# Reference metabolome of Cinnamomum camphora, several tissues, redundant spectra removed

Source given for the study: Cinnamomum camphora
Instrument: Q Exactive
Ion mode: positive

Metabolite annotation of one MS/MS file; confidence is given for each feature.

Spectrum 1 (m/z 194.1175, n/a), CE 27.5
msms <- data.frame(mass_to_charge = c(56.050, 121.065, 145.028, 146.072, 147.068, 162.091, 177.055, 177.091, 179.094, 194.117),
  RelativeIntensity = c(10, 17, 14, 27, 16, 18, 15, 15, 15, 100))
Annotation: The ion is C11H16NO2+.
Ranked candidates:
2-amino-1-(3,4-dimethoxyphenyl)propan-1-ol, COc1ccc(C(O)C(C)N)cc1OC as [M+H-H2O]+: 0.30
1-(3,4-dimethoxyphenyl)cyclopropan-1-amine, COc1ccc(C2(N)CC2)cc1OC as [M+H]+: 0.03
something else: 0.67
Peak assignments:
56.050 C3H6N+ loss of C8H10O2
121.065 C8H9O+ loss of C3H7NO
146.072 C10H10O+•
147.068 C9H9NO+•
162.091 C10H12NO+ loss of CH4O
177.091 C11H13O2+ loss of NH3
179.094 C10H13NO2+•
194.117 C11H16NO2+ (precursor)

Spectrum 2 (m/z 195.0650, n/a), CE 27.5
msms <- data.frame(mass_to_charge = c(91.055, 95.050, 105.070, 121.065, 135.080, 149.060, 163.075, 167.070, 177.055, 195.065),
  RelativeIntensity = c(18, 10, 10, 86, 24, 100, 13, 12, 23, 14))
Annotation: The ion is C10H11O4+.
Peak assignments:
91.055 C7H7+ loss of C3H4O4
95.050 C6H7O+ loss of C4H4O3
105.070 C8H9+ loss of C2H2O4
121.065 C8H9O+ loss of C2H2O3
149.060 C9H9O2+ loss of CH2O2
167.070 C9H11O3+ loss of CO
177.055 C10H9O3+ loss of H2O
195.065 C10H11O4+ (precursor)

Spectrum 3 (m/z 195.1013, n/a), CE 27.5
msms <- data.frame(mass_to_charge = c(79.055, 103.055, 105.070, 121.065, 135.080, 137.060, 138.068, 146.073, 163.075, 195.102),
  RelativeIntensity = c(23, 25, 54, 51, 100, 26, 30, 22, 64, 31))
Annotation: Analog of 1-acetyl-2,4-dimethoxybenzene (COc1ccc(C(C)=O)c(OC)c1); mass difference +14.0157, +CH2. Likely C11H14O3, observed as [M+H]+. The link is tentative.
Peak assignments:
79.055 C6H7+ loss of C5H8O3
103.055 C8H7+ loss of C3H8O3
105.070 C8H9+ loss of C3H6O3
121.065 C8H9O+ loss of C3H6O2
135.080 C9H11O+ loss of C2H4O2
137.060 C8H9O2+ loss of C3H6O
138.068 C8H10O2+•
146.073 C10H10O+•
163.075 C10H11O2+ loss of CH4O
195.102 C11H15O3+ (precursor)

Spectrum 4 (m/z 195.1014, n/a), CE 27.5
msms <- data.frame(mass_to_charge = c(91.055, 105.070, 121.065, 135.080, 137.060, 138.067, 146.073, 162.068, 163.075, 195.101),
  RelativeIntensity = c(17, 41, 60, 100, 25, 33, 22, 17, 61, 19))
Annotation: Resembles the [M+H]+ spectrum of 1-acetyl-2,4-dimethoxybenzene (COc1ccc(C(C)=O)c(OC)c1, m/z 181.0859); the precursor differs by +CH2. Formula C11H14O3, [M+H]+. Likely change: one more CH2 (methylated form or homolog). The scaffold is a hypothesis.
Peak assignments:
91.055 C7H7+ loss of C4H8O3
105.070 C8H9+ loss of C3H6O3
121.065 C8H9O+ loss of C3H6O2
135.080 C9H11O+ loss of C2H4O2
137.060 C8H9O2+ loss of C3H6O
138.067 C8H10O2+•
146.073 C10H10O+•
162.068 C10H10O2+•
163.075 C10H11O2+ loss of CH4O
195.101 C11H15O3+ (precursor)

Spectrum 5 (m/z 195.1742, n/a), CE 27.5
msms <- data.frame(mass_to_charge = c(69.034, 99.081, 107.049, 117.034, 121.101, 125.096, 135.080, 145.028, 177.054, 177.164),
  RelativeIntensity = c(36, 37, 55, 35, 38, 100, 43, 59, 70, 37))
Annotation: The ion is C13H23O+.
Peak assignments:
69.034 C4H5O+ loss of C9H18
99.081 C6H11O+ loss of C7H12
121.101 C9H13+ loss of C4H10O
125.096 C8H13O+ loss of C5H10
177.164 C13H21+ loss of H2O

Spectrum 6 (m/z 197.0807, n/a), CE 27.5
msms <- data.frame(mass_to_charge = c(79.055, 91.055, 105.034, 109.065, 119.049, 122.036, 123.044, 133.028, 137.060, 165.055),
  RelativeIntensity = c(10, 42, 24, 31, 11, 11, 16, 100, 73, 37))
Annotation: Likely formula C10H12O4 ([M+H]+, ion C10H13O4+).
Ranked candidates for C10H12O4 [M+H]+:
4-[(E)-2-hydroxyethenyl]-2,6-dimethoxyphenol, COc1cc(C=CO)cc(OC)c1O: 0.12
something else: 0.88
Peak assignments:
79.055 C6H7+ loss of C4H6O4
91.055 C7H7+ loss of C3H6O4
105.034 C7H5O+ loss of C3H8O3
109.065 C7H9O+ loss of C3H4O3
119.049 C8H7O+ loss of C2H6O3
122.036 C7H6O2+•
123.044 C7H7O2+ loss of C3H6O2
133.028 C8H5O2+ loss of C2H8O2
137.060 C8H9O2+ loss of C2H4O2
165.055 C9H9O3+ loss of CH4O

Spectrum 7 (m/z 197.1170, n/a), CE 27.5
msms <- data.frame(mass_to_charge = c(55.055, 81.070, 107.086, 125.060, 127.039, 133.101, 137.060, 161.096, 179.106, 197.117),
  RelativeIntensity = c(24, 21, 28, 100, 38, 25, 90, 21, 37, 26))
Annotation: The ion is C11H17O3+.
Peak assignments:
55.055 C4H7+ loss of C7H10O3
81.070 C6H9+ loss of C5H8O3
107.086 C8H11+ loss of C3H6O3
125.060 C7H9O2+ loss of C4H8O
127.039 C6H7O3+ loss of C5H10
133.101 C10H13+ loss of CH2O2 + H2O
137.060 C8H9O2+ loss of C3H8O
161.096 C11H13O+ loss of 2 H2O
179.106 C11H15O2+ loss of H2O
197.117 C11H17O3+ (precursor)

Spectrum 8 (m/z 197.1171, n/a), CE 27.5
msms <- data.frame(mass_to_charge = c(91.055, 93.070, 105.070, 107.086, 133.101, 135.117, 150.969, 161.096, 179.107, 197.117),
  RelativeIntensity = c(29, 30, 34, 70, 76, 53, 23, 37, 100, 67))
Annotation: Tentative: Loliolide (C11H16O3, [M+H]+), CC1(C)CC(O)CC2(C)OC(=O)C=C12, or a close isomer. Belongs to Organoheterocyclic compounds / Benzofurans.
Peak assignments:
91.055 C7H7+ loss of C4H10O3
93.070 C7H9+ loss of C4H8O3
105.070 C8H9+ loss of C3H8O3
107.086 C8H11+ loss of C3H6O3
133.101 C10H13+ loss of CH2O2 + H2O
135.117 C10H15+ loss of CH2O3
161.096 C11H13O+ loss of 2 H2O
179.107 C11H15O2+ loss of H2O
197.117 C11H17O3+ (precursor)

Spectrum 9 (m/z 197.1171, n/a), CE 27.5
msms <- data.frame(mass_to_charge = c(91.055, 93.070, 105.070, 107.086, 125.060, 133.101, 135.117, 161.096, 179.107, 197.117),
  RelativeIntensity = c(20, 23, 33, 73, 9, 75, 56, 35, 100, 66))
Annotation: Loliolide, C11H16O3, [M+H]+, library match (level 2). SMILES C1(=O)C=C2C(C)(C)CC(O)CC2(C)O1. (Organoheterocyclic compounds > Benzofurans).
Peak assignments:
91.055 C7H7+ loss of C4H10O3
93.070 C7H9+ loss of C4H8O3
105.070 C8H9+ loss of C3H8O3
107.086 C8H11+ loss of C3H6O3
133.101 C10H13+ loss of CH2O2 + H2O
135.117 C10H15+ loss of CH2O3
161.096 C11H13O+ loss of 2 H2O
179.107 C11H15O2+ loss of H2O
197.117 C11H17O3+ (precursor)

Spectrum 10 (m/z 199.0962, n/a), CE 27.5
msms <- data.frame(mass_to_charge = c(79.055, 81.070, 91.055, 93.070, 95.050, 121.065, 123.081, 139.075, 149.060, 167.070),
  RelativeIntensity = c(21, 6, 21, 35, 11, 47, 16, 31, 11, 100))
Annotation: Likely formula C10H14O4 ([M+H]+, ion C10H15O4+).
Peak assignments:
79.055 C6H7+ loss of C4H8O4
81.070 C6H9+ loss of C4H6O4
91.055 C7H7+ loss of C3H8O4
93.070 C7H9+ loss of C3H6O4
95.050 C6H7O+ loss of C4H8O3
121.065 C8H9O+ loss of C2H6O3
123.081 C8H11O+ loss of C2H4O3
139.075 C8H11O2+ loss of C2H4O2
149.060 C9H9O2+ loss of CH6O2
167.070 C9H11O3+ loss of CH4O

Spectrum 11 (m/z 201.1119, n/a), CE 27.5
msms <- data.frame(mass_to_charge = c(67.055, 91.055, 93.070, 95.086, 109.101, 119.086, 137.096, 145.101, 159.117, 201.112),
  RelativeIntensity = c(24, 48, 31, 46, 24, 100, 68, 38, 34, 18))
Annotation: Likely formula C10H16O4 ([M+H]+, ion C10H17O4+).
Peak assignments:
67.055 C5H7+ loss of C5H10O4
91.055 C7H7+ loss of C3H10O4
93.070 C7H9+ loss of C3H8O4
95.086 C7H11+ loss of C3H6O4
109.101 C8H13+ loss of C2H4O4
119.086 C9H11+ loss of CH6O4
137.096 C9H13O+ loss of CH2O2 + H2O
201.112 C10H17O4+ (precursor)

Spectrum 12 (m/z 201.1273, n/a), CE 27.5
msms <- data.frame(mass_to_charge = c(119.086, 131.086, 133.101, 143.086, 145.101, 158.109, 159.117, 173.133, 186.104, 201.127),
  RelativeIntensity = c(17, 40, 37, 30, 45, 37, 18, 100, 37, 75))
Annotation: The ion is C14H17O+.
Peak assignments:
119.086 C9H11+ loss of C5H6O
131.086 C10H11+ loss of C4H6O
133.101 C10H13+ loss of C4H4O
143.086 C11H11+ loss of C3H6O
145.101 C11H13+ loss of C3H4O
158.109 C12H14+•
159.117 C12H15+ loss of C2H2O
173.133 C13H17+ loss of CO
186.104 C13H14O+•
201.127 C14H17O+ (precursor)

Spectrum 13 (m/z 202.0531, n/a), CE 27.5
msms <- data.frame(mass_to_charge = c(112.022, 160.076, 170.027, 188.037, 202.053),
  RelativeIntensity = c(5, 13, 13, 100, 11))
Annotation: Likely formula C8H11NO3S ([M+H]+, ion C8H12NO3S+). Class: Azoles.
Peak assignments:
112.022 C5H6NS+ loss of C3H6O3
170.027 C7H8NO2S+ loss of CH4O
188.037 C7H10NO3S+ loss of CH2
202.053 C8H12NO3S+ (precursor)

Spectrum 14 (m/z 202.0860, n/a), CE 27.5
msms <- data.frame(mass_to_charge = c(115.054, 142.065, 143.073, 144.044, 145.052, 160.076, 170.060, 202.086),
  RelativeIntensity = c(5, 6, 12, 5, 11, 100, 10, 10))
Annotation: The ion is C12H12NO2+. Class: Indoles and derivatives.
Peak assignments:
115.054 C9H7+ loss of C3H5NO2
142.065 C10H8N+ loss of C2H4O2
143.073 C10H9N+•
144.044 C9H6NO+ loss of C3H6O
145.052 C9H7NO+•
160.076 C10H10NO+ loss of C2H2O
170.060 C11H8NO+ loss of CH4O
202.086 C12H12NO2+ (precursor)

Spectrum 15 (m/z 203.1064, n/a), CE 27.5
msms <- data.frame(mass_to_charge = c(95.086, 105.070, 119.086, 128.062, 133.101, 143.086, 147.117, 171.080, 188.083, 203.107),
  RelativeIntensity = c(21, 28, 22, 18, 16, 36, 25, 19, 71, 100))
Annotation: The ion is C13H15O2+.
Peak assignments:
95.086 C7H11+ loss of C6H4O2
105.070 C8H9+ loss of C5H6O2
119.086 C9H11+ loss of C4H4O2
128.062 C10H8+•
133.101 C10H13+ loss of C3H2O2
143.086 C11H11+ loss of C2H4O2
147.117 C11H15+ loss of C2O2
171.080 C12H11O+ loss of CH4O
188.083 C12H12O2+•
203.107 C13H15O2+ (precursor)

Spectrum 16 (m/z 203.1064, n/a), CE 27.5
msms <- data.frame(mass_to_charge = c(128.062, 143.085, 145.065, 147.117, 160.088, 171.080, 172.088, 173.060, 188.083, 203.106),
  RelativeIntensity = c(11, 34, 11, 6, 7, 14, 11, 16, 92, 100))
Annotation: The ion is C13H15O2+.
Peak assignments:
128.062 C10H8+•
143.085 C11H11+ loss of C2H4O2
145.065 C10H9O+ loss of C3H6O
147.117 C11H15+ loss of C2O2
171.080 C12H11O+ loss of CH4O
172.088 C12H12O+•
173.060 C11H9O2+ loss of C2H6
188.083 C12H12O2+•
203.106 C13H15O2+ (precursor)

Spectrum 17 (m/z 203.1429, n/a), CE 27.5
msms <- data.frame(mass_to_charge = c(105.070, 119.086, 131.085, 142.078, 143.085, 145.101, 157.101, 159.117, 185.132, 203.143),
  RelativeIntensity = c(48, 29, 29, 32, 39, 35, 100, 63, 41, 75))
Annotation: The ion is C14H19O+.
Peak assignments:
105.070 C8H9+ loss of C6H10O
119.086 C9H11+ loss of C5H8O
131.085 C10H11+ loss of C4H8O
142.078 C11H10+•
143.085 C11H11+ loss of C3H8O
145.101 C11H13+ loss of C3H6O
157.101 C12H13+ loss of C2H6O
159.117 C12H15+ loss of C2H4O
185.132 C14H17+ loss of H2O
203.143 C14H19O+ (precursor)

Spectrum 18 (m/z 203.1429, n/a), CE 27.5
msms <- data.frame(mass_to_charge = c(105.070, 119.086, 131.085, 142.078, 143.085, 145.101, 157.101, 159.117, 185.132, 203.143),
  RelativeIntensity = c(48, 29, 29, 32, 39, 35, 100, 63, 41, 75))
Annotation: The ion is C14H19O+.
Peak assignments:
105.070 C8H9+ loss of C6H10O
119.086 C9H11+ loss of C5H8O
131.085 C10H11+ loss of C4H8O
142.078 C11H10+•
143.085 C11H11+ loss of C3H8O
145.101 C11H13+ loss of C3H6O
157.101 C12H13+ loss of C2H6O
159.117 C12H15+ loss of C2H4O
185.132 C14H17+ loss of H2O
203.143 C14H19O+ (precursor)

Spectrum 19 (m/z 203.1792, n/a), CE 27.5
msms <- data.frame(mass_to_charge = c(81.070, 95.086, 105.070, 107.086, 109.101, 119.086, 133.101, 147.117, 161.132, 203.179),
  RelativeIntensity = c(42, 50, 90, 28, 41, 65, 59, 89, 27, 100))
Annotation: The ion is C15H23+.
Peak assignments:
81.070 C6H9+ loss of C9H14
95.086 C7H11+ loss of C8H12
105.070 C8H9+ loss of C7H14
107.086 C8H11+ loss of C7H12
109.101 C8H13+ loss of C7H10
119.086 C9H11+ loss of C6H12
133.101 C10H13+ loss of C5H10
147.117 C11H15+ loss of C4H8
161.132 C12H17+ loss of C3H6
203.179 C15H23+ (precursor)

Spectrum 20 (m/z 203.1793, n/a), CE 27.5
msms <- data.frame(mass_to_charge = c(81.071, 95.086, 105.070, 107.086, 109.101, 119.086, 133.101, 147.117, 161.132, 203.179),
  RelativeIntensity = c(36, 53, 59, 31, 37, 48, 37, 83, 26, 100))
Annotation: The ion is C15H23+.
Peak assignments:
81.071 C6H9+ loss of C9H14
95.086 C7H11+ loss of C8H12
105.070 C8H9+ loss of C7H14
107.086 C8H11+ loss of C7H12
109.101 C8H13+ loss of C7H10
119.086 C9H11+ loss of C6H12
133.101 C10H13+ loss of C5H10
147.117 C11H15+ loss of C4H8
161.132 C12H17+ loss of C3H6
203.179 C15H23+ (precursor)
